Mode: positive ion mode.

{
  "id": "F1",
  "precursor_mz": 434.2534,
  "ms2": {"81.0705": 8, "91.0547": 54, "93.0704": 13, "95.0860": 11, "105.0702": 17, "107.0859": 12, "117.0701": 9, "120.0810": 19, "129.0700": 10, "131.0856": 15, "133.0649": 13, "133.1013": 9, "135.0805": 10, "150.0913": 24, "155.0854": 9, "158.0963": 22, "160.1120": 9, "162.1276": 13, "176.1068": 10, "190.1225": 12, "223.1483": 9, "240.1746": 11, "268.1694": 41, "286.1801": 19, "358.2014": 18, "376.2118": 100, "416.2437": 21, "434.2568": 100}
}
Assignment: Unknown. tR 495 s.

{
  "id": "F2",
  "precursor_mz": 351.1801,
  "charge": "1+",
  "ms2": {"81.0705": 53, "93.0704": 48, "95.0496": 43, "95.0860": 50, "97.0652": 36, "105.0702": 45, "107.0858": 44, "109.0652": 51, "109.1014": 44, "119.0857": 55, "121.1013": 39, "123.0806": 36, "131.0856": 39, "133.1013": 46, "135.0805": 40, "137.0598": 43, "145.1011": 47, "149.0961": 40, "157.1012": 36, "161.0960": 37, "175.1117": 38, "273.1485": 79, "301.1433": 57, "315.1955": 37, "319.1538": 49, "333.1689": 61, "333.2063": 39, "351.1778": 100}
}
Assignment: Unassigned. tR 497 s.

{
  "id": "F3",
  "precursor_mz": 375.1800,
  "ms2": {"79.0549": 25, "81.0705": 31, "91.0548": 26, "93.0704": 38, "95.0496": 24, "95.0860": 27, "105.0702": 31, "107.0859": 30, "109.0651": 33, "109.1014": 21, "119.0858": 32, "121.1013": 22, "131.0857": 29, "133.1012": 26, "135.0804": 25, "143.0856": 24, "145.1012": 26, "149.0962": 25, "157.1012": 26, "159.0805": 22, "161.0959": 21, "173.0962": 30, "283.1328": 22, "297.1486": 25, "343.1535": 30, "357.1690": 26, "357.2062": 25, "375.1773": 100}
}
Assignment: No annotation. tR 499 s.

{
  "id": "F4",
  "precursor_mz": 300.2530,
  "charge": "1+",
  "ms2": {"81.0704": [7, "C6H9+"], "83.0861": 2, "84.0813": 2, "86.0970": [28, "C5H12N+"], "87.0809": [16, "C5H11O+"], "91.0547": 2, "93.0703": 3, "95.0860": [16, "C7H11+"], "104.1073": [100, "C5H14NO+"], "105.0701": 2, "109.1014": 3, "112.0759": [25, "C6H10NO+"], "119.0857": [4, "C9H11+"], "123.0805": 3, "133.1012": 3, "161.1324": [6, "C12H17+"], "179.1429": 2, "264.2319": [6, "C17H30NO+ loss of 2 H2O"], "282.2425": [49, "C17H32NO2+ loss of H2O"], "300.2532": [34, "C17H34NO3+ (precursor)"]}
}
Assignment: C17H34NO3+; most likely C17H33NO3 as [M+H]+. No structure assigned. tR 500 s.

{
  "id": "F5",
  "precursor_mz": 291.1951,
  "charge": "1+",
  "ms2": {"93.0704": [11, "C7H9+"], "95.0860": [13, "C7H11+"], "107.0858": [10, "C8H11+"], "109.0651": [9, "C7H9O+"], "111.0807": [51, "C7H11O+"], "119.0857": [9, "C9H11+"], "121.1013": 9, "123.0806": [18, "C8H11O+"], "131.0855": 8, "133.1012": 9, "135.0804": 11, "145.1010": 8, "149.0961": [9, "C10H13O+"], "151.0753": [100, "C9H11O2+"], "157.1010": [9, "C12H13+"], "161.0961": [10, "C11H13O+"], "171.1168": [9, "C13H15+"], "175.1117": [8, "C12H15O+"], "179.1065": [7, "C11H15O2+"], "189.1273": [35, "C13H17O+"], "197.1170": [15, "C11H17O3+ loss of C7H10"], "207.1379": [76, "C13H19O2+ loss of C5H8O"], "213.1274": [7, "C15H17O+ loss of C3H10O2"], "217.1221": [11, "C14H17O2+ loss of C4H10O"], "231.1377": [12, "C15H19O2+ loss of C3H8O"], "273.1481": 9, "273.1841": [13, "C18H25O2+ loss of H2O"], "291.1948": [51, "C18H27O3+ (precursor)"]}
}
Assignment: The ion is C18H27O3+. tR 501 s.

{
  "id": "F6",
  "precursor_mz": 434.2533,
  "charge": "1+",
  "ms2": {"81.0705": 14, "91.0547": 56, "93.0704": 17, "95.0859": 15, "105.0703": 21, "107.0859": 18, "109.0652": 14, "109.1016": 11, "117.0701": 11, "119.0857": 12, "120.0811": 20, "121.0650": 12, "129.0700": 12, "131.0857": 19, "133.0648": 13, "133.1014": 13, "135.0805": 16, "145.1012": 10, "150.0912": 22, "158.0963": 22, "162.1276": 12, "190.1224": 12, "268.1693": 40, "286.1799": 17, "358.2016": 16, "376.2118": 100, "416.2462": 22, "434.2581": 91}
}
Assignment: No confident match or formula. tR 501 s.

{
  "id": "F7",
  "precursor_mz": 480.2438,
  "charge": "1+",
  "ms2": {"87.0446": [55, "C4H7O2+"], "101.0601": [24, "C5H9O2+"], "105.0550": [4, "C4H9O3+"], "119.0705": [28, "C5H11O3+"], "155.0703": [100, "C8H11O3+"], "173.0809": [26, "C8H13O4+"], "187.0965": [7, "C9H15O4+"], "191.0914": [8, "C8H15O5+"], "205.1070": [21, "C9H17O5+"], "241.1064": [9, "C12H17O5+"], "259.1175": [28, "C12H19O6+"], "273.1335": 3, "291.1437": [21, "C13H23O7+"], "345.1536": 4, "377.1804": [4, "C17H29O9+"]}
}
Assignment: C21H38NO11+; most likely C21H34O11 as [M+NH4]+. No structure assigned. Class: Carboxylic acids and derivatives. tR 505 s.
Chance of each structure for C21H34O11 [M+NH4]+: COC(=O)CC(C)OC(=O)CC(C)OC(=O)CC(C)OC(=O)CC(C)OC(=O)CC(C)O (in silico), p=0.18 | other, p=0.82

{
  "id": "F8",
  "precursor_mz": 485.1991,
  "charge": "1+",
  "ms2": {"79.0548": [2, "C6H7+"], "81.0705": [3, "C6H9+"], "91.0548": [2, "C7H7+"], "93.0703": [3, "C7H9+"], "95.0498": [3, "C6H7O+"], "95.0861": [3, "C7H11+"], "105.0703": [3, "C8H9+"], "107.0859": [3, "C8H11+"], "109.0651": [3, "C7H9O+"], "109.1015": [3, "C8H13+"], "119.0858": [4, "C9H11+"], "121.1015": 2, "123.0806": [3, "C8H11O+"], "133.1013": 3, "135.0804": 2, "145.1011": 2, "161.0960": [3, "C11H13O+"], "165.0911": [2, "C10H13O2+"], "195.0629": [16, "C8H12NaO4+"], "201.1120": [2, "C10H17O4+"], "209.0785": [19, "C9H14NaO4+"], "213.0734": [13, "C8H14NaO5+"], "281.0993": [9, "C12H18NaO6+"], "295.1151": [38, "C13H20NaO6+"], "299.1100": [25, "C12H20NaO7+"], "381.1517": [18, "C17H26NaO8+"], "385.1465": [8, "C16H26NaO9+"], "485.1988": [100, "C21H34NaO11+ (precursor)"]}
}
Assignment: C21H34NaO11+; most likely C21H34O11 as [M+Na]+. No structure assigned. Class: Carboxylic acids and derivatives. tR 505 s.

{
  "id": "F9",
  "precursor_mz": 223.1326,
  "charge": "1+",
  "ms2": {"79.0548": [8, "C6H7+"], "81.0705": [8, "C6H9+"], "85.0290": [7, "C4H5O2+"], "91.0547": [8, "C7H7+"], "93.0704": [17, "C7H9+"], "95.0496": [14, "C6H7O+"], "95.0860": [9, "C7H11+"], "105.0702": [11, "C8H9+"], "107.0859": [21, "C8H11+"], "109.0651": [6, "C7H9O+"], "119.0857": [15, "C9H11+"], "121.0650": [18, "C8H9O+"], "121.1014": 27, "123.0806": [7, "C8H11O+"], "131.0856": 14, "135.0805": 10, "135.1169": [19, "C10H15+ loss of C3H4O3"], "145.1011": 28, "149.0961": [37, "C10H13O+ loss of C3H6O2"], "159.1168": [10, "C12H15+ loss of CH2O2 + H2O"], "163.0755": [7, "C10H11O2+ loss of C3H8O"], "163.1117": [100, "C11H15O+ loss of C2H4O2"], "165.0909": [6, "C10H13O2+ loss of C3H6O"], "167.0704": [8, "C9H11O3+ loss of C4H8"], "177.1274": [12, "C12H17O+ loss of CH2O2"], "191.1066": [61, "C12H15O2+ loss of CH4O"], "205.1224": [17, "C13H17O2+ loss of H2O"], "223.1323": [37, "C13H19O3+ (precursor)"]}
}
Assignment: The ion is C13H19O3+. tR 510 s.

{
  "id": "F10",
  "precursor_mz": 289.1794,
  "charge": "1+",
  "ms2": {"81.0705": [5, "C6H9+"], "85.0289": 4, "93.0704": [5, "C7H9+"], "95.0860": [6, "C7H11+"], "105.0703": [5, "C8H9+"], "107.0859": [6, "C8H11+"], "109.0651": [10, "C7H9O+"], "109.1015": [5, "C8H13+"], "119.0858": [5, "C9H11+"], "121.1014": 4, "131.0855": 4, "133.1013": 6, "135.0804": 4, "145.1012": 5, "149.0597": 4, "151.0754": [100, "C9H11O2+"], "157.1011": 4, "159.1167": [4, "C12H15+"], "171.1169": [4, "C13H15+"], "173.0961": [5, "C12H13O+"], "187.1116": [4, "C13H15O+"], "215.1065": 4, "229.1216": [7, "C15H17O2+ loss of C3H8O"], "229.1585": [4, "C16H21O+ loss of C2H4O2"], "243.1379": 4, "271.1333": 6, "271.1694": [11, "C18H23O2+ loss of H2O"], "289.1797": [28, "C18H25O3+ (precursor)"]}
}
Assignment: The ion is C18H25O3+. tR 514 s.

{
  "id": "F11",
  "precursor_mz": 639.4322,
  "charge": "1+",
  "ms2": {"85.0892": 2, "86.0970": [6, "C5H12N+"], "88.0762": [31, "C4H10NO+"], "93.0702": 2, "97.0652": [5, "C6H9O+"], "98.0605": 2, "100.1125": [100, "C6H14N+"], "116.0708": 4, "126.0548": 3, "146.1175": [26, "C7H16NO2+"], "170.1175": [18, "C9H16NO2+"], "182.1539": [15, "C11H20NO+"], "210.1124": [58, "C11H16NO3+"], "210.1491": 3, "254.1384": 3, "267.1703": [7, "C14H23N2O3+"], "281.1862": [6, "C15H25N2O3+"], "285.1806": [62, "C14H25N2O4+"], "307.2014": [13, "C17H27N2O3+"], "327.2663": 2, "355.2600": 3, "426.2961": 3, "452.3116": [9, "C24H42N3O5+"], "639.4360": [20, "C33H59N4O8+ (precursor)"]}
}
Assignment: C33H59N4O8+; most likely C33H58N4O8 as [M+H]+. No structure assigned. Class: Peptidomimetics. tR 514 s.

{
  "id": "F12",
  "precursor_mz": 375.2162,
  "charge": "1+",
  "ms2": {"81.0705": [5, "C6H9+"], "105.0702": [5, "C8H9+"], "109.0650": [5, "C7H9O+"], "111.0807": [5, "C7H11O+"], "115.0756": [21, "C6H11O2+"], "119.0857": [7, "C9H11+"], "123.0442": [8, "C7H7O2+"], "131.0856": 6, "139.0754": [6, "C8H11O2+"], "143.0702": [24, "C7H11O3+"], "145.1011": 12, "157.1011": [33, "C12H13+"], "185.0961": [19, "C13H13O+"], "197.0806": [4, "C10H13O4+"], "199.1116": [4, "C14H15O+"], "217.1222": [33, "C14H17O2+"], "223.1481": [7, "C17H19+"], "243.1378": [5, "C16H19O2+"], "247.1488": [4, "C19H19+"], "265.0806": 5, "265.1585": [17, "C19H21O+"], "269.1534": [70, "C18H21O2+"], "283.1687": [15, "C19H23O2+ loss of C3H8O3"], "293.1534": [19, "C20H21O2+ loss of C2H10O3"], "311.1639": [100, "C20H23O3+ loss of C2H8O2"], "315.1952": [10, "C20H27O3+ loss of C2H4O2"], "343.1902": [37, "C21H27O4+ loss of CH4O"], "375.2158": [9, "C22H31O5+ (precursor)"]}
}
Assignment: The ion is C22H31O5+. tR 515 s.

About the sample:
Source given for the study: environmental samples
MS platform: Q Exactive
Sample metadata: method: DDA acquisition, positive mode; material: seawater dissolved organic matter
Dataset: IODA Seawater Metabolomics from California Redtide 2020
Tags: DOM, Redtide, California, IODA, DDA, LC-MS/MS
